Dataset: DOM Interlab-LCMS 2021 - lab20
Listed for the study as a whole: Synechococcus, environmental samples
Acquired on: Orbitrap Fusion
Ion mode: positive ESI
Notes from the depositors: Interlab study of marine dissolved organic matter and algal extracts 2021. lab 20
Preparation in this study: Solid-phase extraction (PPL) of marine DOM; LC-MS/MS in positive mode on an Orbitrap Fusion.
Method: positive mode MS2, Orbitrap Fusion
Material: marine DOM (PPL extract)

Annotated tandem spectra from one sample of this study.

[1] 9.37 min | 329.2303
'297.2037' '15' C17H29O4+ loss of CH4O; '283.1880' '8' C16H27O4+ loss of C2H6O; '279.1935' '9' C17H27O3+ loss of CH6O2; '265.1776' '17' C16H25O3+ loss of C2H8O2; '251.1984' '52' C16H27O2+ loss of C2H6O3; '247.1671' '20' C16H23O2+ loss of C2H10O3; '237.1826' '9' C15H25O2+ loss of C3H8O3; '229.1567' '7' C16H21O+ loss of C2H12O4; '221.1882' '7' C15H25O+ loss of C3H8O4; '219.1725' '72' C15H23O+ loss of C3H10O4; '211.1462' '8' C16H19+ loss of C2H14O5; '203.1777' '13' C15H23+ loss of C3H10O5; '201.1621' '100' C15H21+ loss of C3H12O5; '177.1626' '8' C13H21+ loss of C5H12O5; '173.1311' '11' C13H17+ loss of C5H16O5; '159.1153' '8' C12H15+ loss of C6H18O5; '153.0897' '9' C9H13O2+ loss of C9H20O3; '149.0947' '8' C10H13O+ loss of C8H20O4; '147.1156' '7' C11H15+ loss of C7H18O5; '145.0999' '16' C11H13+ loss of C7H20O5; '139.1107' '7' C9H15O+ loss of C9H18O4; '139.0743' '11' C8H11O2+ loss of C10H22O3; '137.0950' '17' C9H13O+ loss of C9H20O4; '135.1158' '35' C10H15+ loss of C8H18O5; '133.1002' '14' C10H13+ loss of C8H20O5; '131.0845' '8' C10H11+ loss of C8H22O5; '123.1159' '11' C9H15+; '121.1003' '28' C9H13+
-> C18H33O5+; most likely C18H32O5 as [M+H]+. No structure assigned. Confidence 0.85.

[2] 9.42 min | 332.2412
'283.1880' '13' C16H27O4+ loss of CH7NO; '269.1725' '100' C15H25O4+ loss of C2H9NO; '251.1620' '23' C15H23O3+ loss of C2H11NO2; '233.1517' '3'; '223.1674' '11' C14H23O2+ loss of C3H11NO3; '205.1570' '3'; '195.1727' '23' C13H23O+ loss of C4H11NO4; '187.1466' '3'; '177.1624' '4'
-> The ion is C17H34NO5+. Confidence 1.00.

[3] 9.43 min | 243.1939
'229.1779' '100' C13H25O3+ loss of CH2; '225.1254' '14'; '215.1415' '13'; '211.1675' '21' C13H23O2+ loss of CH4O; '197.1305' '10'; '193.1570' '28' C13H21O+ loss of CH6O2; '189.1621' '5' C14H21+ loss of 3 H2O; '187.1099' '9'; '183.1728' '27' C12H23O+ loss of C2H4O2; '183.1151' '9'; '175.1466' '65' C13H19+ loss of CH8O3; '173.1312' '6' C13H17+ loss of CH10O3; '173.0947' '5'; '169.0998' '5'; '165.1624' '44' C12H21+ loss of C2H6O3; '159.1153' '6' C12H15+ loss of C2H12O3; '155.1054' '5' C9H15O2+ loss of C5H12O; '151.1470' '12' C11H19+ loss of C3H8O3; '151.1106' '6'; '149.1311' '11' C11H17+ loss of C3H10O3; '147.1156' '23' C11H15+ loss of C3H12O3; '145.1000' '5' C11H13+ loss of C3H14O3; '137.0949' '13'; '135.1157' '9'; '133.1001' '31' C10H13+ loss of C4H14O3; '123.1159' '21' C9H15+ loss of C5H12O3; '123.0794' '6' C8H11O+ loss of C6H16O2; '121.1003' '15' C9H13+ loss of C5H14O3
-> C14H27O3+; most likely C14H26O3 as [M+H]+. No structure assigned. Confidence 0.92.

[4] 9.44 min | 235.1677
'235.1673' '100' C15H23O2+ precursor; '219.1367' '1'; '217.1572' '1' C15H21O+ loss of H2O; '207.1727' '1'; '207.1154' '1'; '193.1203' '1'; '189.1623' '2' C14H21+ loss of CH2O2; '179.1052' '27' C11H15O2+ loss of C4H8; '175.1466' '2' C13H19+ loss of C2H4O2; '175.1104' '1' C12H15O+ loss of C3H8O; '161.1311' '1' C12H17+ loss of C3H6O2; '161.0947' '1'; '159.1157' '1'; '147.1156' '1'; '147.0791' '1'; '137.0949' '1'; '135.0793' '1'; '133.1001' '2' C10H13+ loss of C5H10O2; '129.0689' '1'; '123.0795' '2' C8H11O+ loss of C7H12O; '123.0431' '2' C7H7O2+ loss of C8H16; '121.1003' '1'
-> The ion is C15H23O2+. Confidence 1.00.

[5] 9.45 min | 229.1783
'229.1779' '100' C13H25O3+ precursor; '211.1672' '32' C13H23O2+ loss of H2O; '211.1096' '20'; '201.1254' '19'; '197.1518' '13' C12H21O2+ loss of CH4O; '193.1572' '36' C13H21O+ loss of 2 H2O; '187.1102' '19'; '183.1728' '29' C12H23O+ loss of CH2O2; '183.1151' '18'; '175.1465' '93' C13H19+ loss of 3 H2O; '173.0944' '16'; '169.1571' '56' C11H21O+ loss of C2H4O2; '169.0999' '14'; '165.1624' '62' C12H21+ loss of CH2O2 + H2O; '161.1310' '14' C12H17+ loss of CH8O3; '159.0792' '29'; '157.0997' '11'; '151.1467' '17' C11H19+ loss of C2H6O3; '149.1312' '12' C11H17+ loss of C2H8O3; '148.0432' '11'; '148.0362' '20'; '147.1156' '33' C11H15+ loss of C2H10O3; '143.0843' '13'; '137.0949' '13'; '135.1156' '15' C10H15+ loss of C3H10O3; '133.1001' '45' C10H13+ loss of C3H12O3; '123.1158' '26' C9H15+ loss of C4H10O3; '121.1000' '26' C9H13+ loss of C4H12O3
-> The ion is C13H25O3+. Confidence 1.00.

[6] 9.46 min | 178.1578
'178.1574' '100' C12H20N+ precursor; '176.1419' '8'; '163.1341' '1'; '162.1263' '13' C11H16N+ loss of CH4; '160.1108' '1'; '149.1187' '2' C10H15N+•; '148.1109' '1' C10H14N+ loss of C2H6; '137.0778' '2'; '136.1109' '2' C9H14N+ loss of C3H6; '136.0744' '1'; '134.0953' '2' C9H12N+ loss of C3H8; '133.1001' '15' C10H13+ loss of C2H7N; '120.0798' '3' C8H10N+ loss of C4H10
-> C12H20N+; most likely C12H19N as [M+H]+. No structure assigned. Class: Benzene and substituted derivatives. Confidence 0.98.
Possible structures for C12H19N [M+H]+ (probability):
- 2,6-Diisopropylaniline, CC(C)c1cccc(C(C)C)c1N: 0.31
- other: 0.69

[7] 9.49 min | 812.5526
'551.4995' '47' C35H67O4+; '539.2848' '16' C25H47O10S+; '465.2477' '5' C22H41O8S+; '313.2711' '100' C19H37O3+; '257.2449' '3'; '239.2349' '8' C16H31O+
-> Level 3: SQDG 16:0_16:0 | C41H78O12S | [M+NH4]+.

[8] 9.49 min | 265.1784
'265.1772' '100' C16H25O3+ precursor; '250.1539' '3' C15H22O3+•; '247.2036' '4'; '247.1674' '5' C16H23O2+ loss of H2O; '247.1311' '3'; '237.1255' '9'; '233.1513' '6' C15H21O2+ loss of CH4O; '222.1017' '7'; '209.1154' '11' C12H17O3+ loss of C4H8; '205.1572' '6' C14H21O+ loss of C2H4O2; '191.1411' '4' C13H19O+ loss of C3H6O2; '191.1049' '7' C12H15O2+ loss of C4H10O; '189.1620' '3' C14H21+ loss of C2H4O3; '187.1465' '3' C14H19+ loss of C2H6O3; '163.1465' '3' C12H19+ loss of C4H6O3; '163.1101' '5' C11H15O+ loss of C5H10O2; '159.1153' '5' C12H15+ loss of C4H10O3; '149.1314' '5' C11H17+ loss of C5H8O3; '149.0951' '5' C10H13O+ loss of C6H12O2; '148.0378' '5'; '145.1000' '5' C11H13+ loss of C5H12O3; '135.1157' '5' C10H15+ loss of C6H10O3; '135.0791' '3' C9H11O+ loss of C7H14O2; '133.0999' '4' C10H13+ loss of C6H12O3; '131.0843' '3' C10H11+ loss of C6H14O3; '123.1159' '6' C9H15+ loss of C7H10O3; '123.0792' '3' C8H11O+ loss of C8H14O2; '121.1002' '8' C9H13+ loss of C7H12O3
-> The ion is C16H25O3+. Confidence 0.99.

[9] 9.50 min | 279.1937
'279.1931' '8' C17H27O3+ precursor; '251.1409' '2'; '247.1672' '100' C16H23O2+ loss of CH4O; '219.1726' '9' C15H23O+ loss of C2H4O2; '205.1207' '8' C13H17O2+ loss of C4H10O; '201.1621' '24' C15H21+ loss of C2H6O3; '191.1051' '15' C12H15O2+ loss of C5H12O; '173.1311' '3'; '163.1104' '5' C11H15O+ loss of C6H12O2; '159.1155' '21' C12H15+ loss of C5H12O3; '149.0221' '14'; '147.1156' '2'; '145.1000' '23' C11H13+ loss of C6H14O3; '133.1002' '2'; '131.0845' '4' C10H11+ loss of C7H16O3
-> The ion is C17H27O3+. Confidence 1.00.

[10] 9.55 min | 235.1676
'235.1673' '100' C15H23O2+ precursor; '217.1936' '5'; '217.1570' '6' C15H21O+ loss of H2O; '217.1204' '3'; '207.1728' '3' C14H23O+ loss of CO; '207.1150' '4'; '203.1048' '3'; '199.1465' '3' C15H19+ loss of 2 H2O; '193.1571' '11' C13H21O+ loss of C2H2O; '193.1206' '3' C12H17O2+ loss of C3H6; '192.0917' '9'; '189.1622' '8' C14H21+ loss of CH2O2; '179.1051' '20' C11H15O2+ loss of C4H8; '179.0838' '4'; '175.1467' '11' C13H19+ loss of C2H4O2; '175.1104' '5' C12H15O+ loss of C3H8O; '161.1310' '8' C12H17+ loss of C3H6O2; '161.0947' '4' C11H13O+ loss of C4H10O; '157.0998' '3' C12H13+ loss of C3H10O2; '151.1104' '7' C10H15O+ loss of C5H8O; '147.1156' '8' C11H15+ loss of C4H8O2; '147.0791' '3' C10H11O+ loss of C5H12O; '137.0948' '4' C9H13O+ loss of C6H10O; '135.1156' '4' C10H15+ loss of C5H8O2; '135.0791' '3' C9H11O+ loss of C6H12O; '133.1001' '11' C10H13+ loss of C5H10O2; '123.0796' '8' C8H11O+ loss of C7H12O; '121.1005' '6' C9H13+ loss of C6H10O2
-> The ion is C15H23O2+. Confidence 1.00.

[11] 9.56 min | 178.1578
'178.1575' '100' C12H20N+ precursor; '176.1420' '8'; '163.1341' '1'; '162.1264' '13' C11H16N+ loss of CH4; '149.1187' '2' C10H15N+•; '148.1111' '1' C10H14N+ loss of C2H6; '137.0780' '2'; '136.1110' '2' C9H14N+ loss of C3H6; '136.0744' '1'; '134.0954' '2' C9H12N+ loss of C3H8; '133.1001' '15' C10H13+ loss of C2H7N; '120.0799' '2' C8H10N+ loss of C4H10
-> C12H20N+; most likely C12H19N as [M+H]+. No structure assigned. Confidence 0.98.
Possible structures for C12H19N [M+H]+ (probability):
- 2,6-Diisopropylaniline, CC(C)c1cccc(C(C)C)c1N: 0.31
- other: 0.69

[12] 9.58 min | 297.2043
'297.2035' '43' C17H29O4+ precursor; '283.1881' '88' C16H27O4+ loss of CH2; '279.2294' '20'; '279.1930' '15' C17H27O3+ loss of H2O; '265.1776' '100' C16H25O3+ loss of CH4O; '256.2616' '28'; '247.1673' '36' C16H23O2+ loss of CH6O2; '237.1829' '37' C15H25O2+ loss of C2H4O2; '223.1674' '40' C14H23O2+ loss of C3H6O2; '219.1726' '29' C15H23O+ loss of C2H6O3; '201.1620' '19' C15H21+ loss of C2H8O4; '195.1727' '96' C13H23O+ loss of C4H6O3; '177.1624' '33' C13H21+ loss of C4H8O4; '167.1055' '18' C10H15O2+ loss of C7H14O2; '165.1623' '15' C12H21+ loss of C5H8O4; '159.1155' '14' C12H15+ loss of C5H14O4; '153.0896' '15' C9H13O2+ loss of C8H16O2; '149.1313' '15' C11H17+ loss of C6H12O4; '149.0948' '23' C10H13O+ loss of C7H16O3; '145.0999' '15' C11H13+ loss of C6H16O4; '137.1315' '24' C10H17+ loss of C7H12O4; '137.0950' '14' C9H13O+ loss of C8H16O3; '135.1158' '35' C10H15+ loss of C7H14O4; '135.0795' '21' C9H11O+ loss of C8H18O3; '133.1002' '19' C10H13+ loss of C7H16O4; '125.0586' '22' C7H9O2+ loss of C10H20O2; '123.1159' '44' C9H15+ loss of C8H14O4; '121.1003' '38' C9H13+ loss of C8H16O4
-> The ion is C17H29O4+. Confidence 0.91.

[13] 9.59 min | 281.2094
'281.2086' '45' C17H29O3+ precursor; '263.1983' '24' C17H27O2+ loss of H2O; '253.2141' '8' C16H29O2+ loss of CO; '249.1828' '100' C16H25O2+ loss of CH4O; '249.1465' '30'; '231.1724' '16' C16H23O+ loss of CH6O2; '221.1881' '32' C15H25O+ loss of C2H4O2; '213.1618' '11' C16H21+ loss of CH8O3; '207.1727' '6' C14H23O+ loss of C3H6O2; '207.1362' '22' C13H19O2+ loss of C4H10O; '203.1777' '18' C15H23+ loss of C2H6O3; '189.1621' '6' C14H21+ loss of C3H8O3; '165.1261' '9' C11H17O+ loss of C6H12O2; '165.0897' '8' C10H13O2+ loss of C7H16O; '163.1468' '6' C12H19+ loss of C5H10O3; '161.1311' '10' C12H17+ loss of C5H12O3; '151.1104' '11' C10H15O+ loss of C7H14O2; '149.1312' '9' C11H17+ loss of C6H12O3; '149.0947' '5' C10H13O+ loss of C7H16O2; '147.1157' '19' C11H15+ loss of C6H14O3; '145.1001' '5' C11H13+ loss of C6H16O3; '137.1315' '5' C10H17+ loss of C7H12O3; '137.0950' '16' C9H13O+ loss of C8H16O2; '135.1157' '12' C10H15+ loss of C7H14O3; '133.1002' '18' C10H13+ loss of C7H16O3; '123.1160' '9' C9H15+ loss of C8H14O3; '123.0795' '12' C8H11O+ loss of C9H18O2; '121.1003' '12' C9H13+ loss of C8H16O3
-> The ion is C17H29O3+. Confidence 1.00.

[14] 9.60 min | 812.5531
'551.4995' '50' C35H67O4+; '539.2844' '15' C25H47O10S+; '465.2481' '4' C22H41O8S+; '313.2711' '100' C19H37O3+; '257.2457' '2'; '239.2348' '8' C16H31O+
-> Head-group and chain ions give sulfoquinovosyldiacylglycerol: SQDG 16:0_16:0, C41H78O12S, [M+NH4]+.

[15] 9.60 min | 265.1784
'265.1774' '100' C16H25O3+ precursor; '247.1672' '15' C16H23O2+ loss of H2O; '233.1516' '17' C15H21O2+ loss of CH4O; '233.1151' '25'; '209.1152' '10' C12H17O3+ loss of C4H8; '205.1566' '11' C14H21O+ loss of C2H4O2; '195.1727' '8' C13H23O+ loss of C3H2O2; '191.1412' '13' C13H19O+ loss of C3H6O2; '191.0689' '16'; '187.1463' '11' C14H19+ loss of C2H6O3; '177.1258' '9' C12H17O+ loss of C4H8O2; '173.1309' '12' C13H17+ loss of C3H8O3; '163.1464' '8' C12H19+ loss of C4H6O3; '163.1102' '10' C11H15O+ loss of C5H10O2; '159.1154' '10' C12H15+ loss of C4H10O3; '151.1104' '8' C10H15O+ loss of C6H10O2; '149.1314' '19' C11H17+ loss of C5H8O3; '149.0947' '11' C10H13O+ loss of C6H12O2; '149.0583' '8' C9H9O2+ loss of C7H16O; '147.1156' '8' C11H15+ loss of C5H10O3; '145.0998' '16' C11H13+ loss of C5H12O3; '135.1156' '17' C10H15+ loss of C6H10O3; '135.0792' '10' C9H11O+ loss of C7H14O2; '133.0999' '12' C10H13+ loss of C6H12O3; '125.0586' '11' C7H9O2+ loss of C9H16O; '123.1159' '28' C9H15+ loss of C7H10O3; '123.0795' '12' C8H11O+ loss of C8H14O2; '121.1002' '24' C9H13+ loss of C7H12O3
-> The ion is C16H25O3+. Confidence 0.99.

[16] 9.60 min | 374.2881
'357.2617' '14' C20H37O5+ loss of NH3; '351.1227' '12'; '343.2457' '27' C19H35O5+ loss of CH5N; '343.2088' '24'; '333.2370' '21'; '333.2012' '54'; '333.1649' '22'; '333.1117' '20'; '325.2348' '89' C19H33O4+ loss of CH7NO; '311.2551' '14' C19H35O3+ loss of CH5NO2; '307.2240' '70' C19H31O3+ loss of CH9NO2; '297.2404' '25' C18H33O3+ loss of C2H7NO2; '297.1843' '13'; '293.2452' '24' C19H33O2+ loss of CH7NO3; '289.2133' '44' C19H29O2+ loss of CH11NO3; '279.2292' '100' C18H31O2+ loss of C2H9NO3; '265.1779' '15'; '261.2194' '33' C18H29O+ loss of C2H11NO4; '251.2347' '22' C17H31O+ loss of C3H9NO4; '233.2241' '13' C17H29+ loss of C3H11NO5; '171.1000' '18' C9H15O3+; '163.1465' '16' C12H19+; '149.1311' '21' C11H17+; '137.1310' '16' C10H17+; '135.1157' '13' C10H15+; '125.0949' '12' C8H13O+; '123.1155' '18' C9H15+; '121.1000' '15' C9H13+
-> C20H40NO5+; most likely C20H36O5 as [M+NH4]+. No structure assigned. Confidence 0.98.

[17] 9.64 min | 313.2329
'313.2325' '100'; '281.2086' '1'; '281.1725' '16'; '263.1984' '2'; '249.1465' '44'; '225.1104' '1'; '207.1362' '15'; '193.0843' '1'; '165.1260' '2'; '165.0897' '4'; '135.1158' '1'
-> Not annotated.

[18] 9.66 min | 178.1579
'178.1576' '100' C12H20N+ precursor; '176.1420' '8'; '163.1342' '1' C11H17N+•; '162.1264' '13' C11H16N+ loss of CH4; '149.1187' '3' C10H15N+•; '148.1111' '1' C10H14N+ loss of C2H6; '137.0780' '2'; '136.1111' '2' C9H14N+ loss of C3H6; '134.0954' '2' C9H12N+ loss of C3H8; '133.1002' '14' C10H13+ loss of C2H7N; '120.0799' '2' C8H10N+ loss of C4H10
-> C12H20N+; most likely C12H19N as [M+H]+. No structure assigned. Confidence 0.98.
Possible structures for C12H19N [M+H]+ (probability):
- 2,6-Diisopropylaniline, CC(C)c1cccc(C(C)C)c1N: 0.31
- other: 0.69

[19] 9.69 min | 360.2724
'343.2450' '6' C19H35O5+ loss of NH3; '329.2300' '6' C18H33O5+ loss of CH5N; '319.1853' '6'; '311.2192' '21' C18H31O4+ loss of CH7NO; '297.2040' '8' C17H29O4+ loss of C2H9NO; '293.2090' '5' C18H29O3+ loss of CH9NO2; '279.1931' '20' C17H27O3+ loss of C2H11NO2; '267.2297' '10' C17H31O2+ loss of C2H7NO3; '265.2141' '100' C17H29O2+ loss of C2H9NO3; '261.1828' '19' C17H25O2+ loss of C2H13NO3; '251.1986' '9' C16H27O2+ loss of C3H11NO3; '243.1723' '6' C17H23O+ loss of C2H15NO4; '235.2037' '13' C16H27O+ loss of C3H11NO4; '233.1881' '55' C16H25O+ loss of C3H13NO4; '225.1618' '4'; '217.1934' '9' C16H25+ loss of C3H13NO5; '215.1777' '55' C16H23+ loss of C3H15NO5; '183.1364' '8' C11H19O2+ loss of C8H19NO3; '169.1210' '8' C10H17O2+ loss of C9H21NO3; '151.1105' '13' C10H15O+; '149.1313' '9' C11H17+; '145.1000' '5' C11H13+; '137.1314' '5' C10H17+; '137.0951' '8' C9H13O+; '135.1158' '19' C10H15+; '133.1002' '11' C10H13+; '123.1159' '7' C9H15+; '121.1003' '10' C9H13+
-> The ion is C19H38NO5+. Confidence 0.99.

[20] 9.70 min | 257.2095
'243.1934' '100' C14H27O3+ loss of CH2; '239.1406' '7'; '229.1569' '15'; '225.1830' '13' C14H25O2+ loss of CH4O; '215.1413' '5'; '211.1461' '9'; '207.1726' '16' C14H23O+ loss of CH6O2; '207.1358' '5'; '197.1884' '16' C13H25O+ loss of C2H4O2; '197.1305' '12'; '189.1622' '51' C14H21+ loss of CH8O3; '187.1101' '4'; '183.1152' '5'; '179.1779' '55' C13H23+ loss of C2H6O3; '173.0943' '5'; '169.0998' '6'; '161.1311' '9' C12H17+ loss of C3H12O3; '159.1154' '6' C12H15+ loss of C3H14O3; '151.1105' '5'; '149.1313' '11'; '147.1156' '18'; '145.1001' '5'; '137.1316' '14' C10H17+ loss of C5H12O3; '137.0950' '5' C9H13O+ loss of C6H16O2; '135.1158' '13' C10H15+ loss of C5H14O3; '133.1001' '23' C10H13+ loss of C5H16O3; '123.1159' '41' C9H15+ loss of C6H14O3; '121.1001' '9' C9H13+ loss of C6H16O3
-> The ion is C15H29O3+. Confidence 1.00.

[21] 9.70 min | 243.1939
'243.1935' '100' C14H27O3+ precursor; '225.1826' '11' C14H25O2+ loss of H2O; '225.1258' '11'; '211.1676' '9' C13H23O2+ loss of CH4O; '207.1726' '9' C14H23O+ loss of 2 H2O; '197.1883' '18' C13H25O+ loss of CH2O2; '193.1571' '14' C13H21O+ loss of CH6O2; '189.1622' '45' C14H21+ loss of 3 H2O; '187.1101' '8'; '183.1724' '11' C12H23O+ loss of C2H4O2; '183.1152' '12'; '179.1779' '52' C13H23+ loss of CH2O2 + H2O; '175.1467' '14' C13H19+ loss of CH8O3; '173.0946' '8'; '169.0999' '9'; '161.1314' '10' C12H17+ loss of C2H10O3; '159.1154' '8' C12H15+ loss of C2H12O3; '151.1469' '12' C11H19+ loss of C3H8O3; '149.1311' '15' C11H17+ loss of C3H10O3; '147.1157' '21' C11H15+ loss of C3H12O3; '145.0999' '8' C11H13+ loss of C3H14O3; '139.1105' '19' C9H15O+ loss of C5H12O2; '137.1314' '13' C10H17+ loss of C4H10O3; '135.1157' '10'; '133.1001' '24' C10H13+ loss of C4H14O3; '123.1159' '46' C9H15+ loss of C5H12O3; '123.0794' '7' C8H11O+ loss of C6H16O2; '121.1003' '17' C9H13+ loss of C5H14O3
-> The ion is C14H27O3+. Confidence 1.00.

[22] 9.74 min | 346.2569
'297.2038' '14' C17H29O4+ loss of CH7NO; '283.1881' '100' C16H27O4+ loss of C2H9NO; '265.1777' '34' C16H25O3+ loss of C2H11NO2; '247.1674' '5' C16H23O2+ loss of C2H13NO3; '237.1830' '13' C15H25O2+ loss of C3H11NO3; '229.1566' '2'; '219.1727' '3'; '211.1465' '2'; '209.1883' '22' C14H25O+ loss of C4H11NO4; '201.1621' '3'; '191.1779' '4'; '177.1624' '2'; '121.1003' '3'
-> C18H36NO5+; most likely C18H32O5 as [M+NH4]+. No structure assigned. Confidence 0.95.
